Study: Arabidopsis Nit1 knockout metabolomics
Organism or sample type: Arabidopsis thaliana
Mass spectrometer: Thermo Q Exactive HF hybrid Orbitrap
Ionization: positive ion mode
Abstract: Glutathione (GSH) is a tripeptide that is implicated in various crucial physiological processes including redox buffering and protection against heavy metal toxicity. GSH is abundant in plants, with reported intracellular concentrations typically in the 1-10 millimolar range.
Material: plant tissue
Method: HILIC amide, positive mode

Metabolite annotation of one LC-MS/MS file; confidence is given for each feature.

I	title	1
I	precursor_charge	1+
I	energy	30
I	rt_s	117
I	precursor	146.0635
55.0546,59 = C4H7+
61.0110,60 = C2H5S+
65.0059,22 = CH5OS+
75.0263,8 = C3H7S+
81.0334,7 = C5H5O+
82.0653,50 = C5H8N+
86.0603,7 = C4H8NO+
87.0264,44 = C4H7S+
98.0601,29 = C5H8NO+
100.0758,9 = C5H10NO+
101.0421,58 = C5H9S+
118.0864,5
121.9662,27
122.9700,12
128.0707,12
146.0626,100 = C6H12NOS+ precursor
END
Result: The ion is C6H12NOS+. (p = 0.99)

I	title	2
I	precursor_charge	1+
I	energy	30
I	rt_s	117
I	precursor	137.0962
53.0390,2 = C4H5+
55.0546,20 = C4H7+
61.0789,2
67.0544,4 = C5H7+
73.0649,25 = C4H9O+
91.0544,23 = C7H7+
93.0704,13 = C7H9+
95.0492,9 = C6H7O+
105.0338,12
109.0652,2 = C7H9O+
109.1014,20 = C8H13+
119.0532,4
119.0855,7 = C9H11+
122.0728,32 = C8H10O+•
137.0963,100 = C9H13O+ precursor
END
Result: Likely formula C9H12O ([M+H]+, ion C9H13O+). (p = 0.96).
Candidates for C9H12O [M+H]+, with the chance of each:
  Mesitol, Cc1cc(C)c(O)c(C)c1: 22%
  2,3,6-Trimethylphenol, Cc1ccc(C)c(O)c1C: 13%
  3,4,5-trimethylphenol, Cc1cc(O)cc(C)c1C: 8%
  2,3,5-trimethylphenol, Cc1cc(C)c(C)c(O)c1: 5%
  other: 52%

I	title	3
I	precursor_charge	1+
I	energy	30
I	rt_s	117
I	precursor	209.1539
67.0544,2
69.0338,3
81.0700,6 = C6H9+
91.0543,2
93.0337,2
93.0702,3
97.0650,2
106.0415,3
107.0856,13 = C8H11+
109.0651,33 = C7H9O+
109.1014,8 = C8H13+
121.0651,10 = C8H9O+
121.1014,11 = C9H13+
125.0597,2
131.0860,3
133.1013,93 = C10H13+
135.0806,26 = C9H11O+
137.0963,100 = C9H13O+
147.1174,4
149.0603,15
149.0964,3
149.1326,16 = C11H17+
151.1121,7 = C10H15O+
153.0911,3
173.1329,11 = C13H17+
177.0547,4
191.1439,16 = C13H19O+
209.1544,8 = C13H21O2+ precursor
END
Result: The ion is C13H21O2+. (p = 1.00)
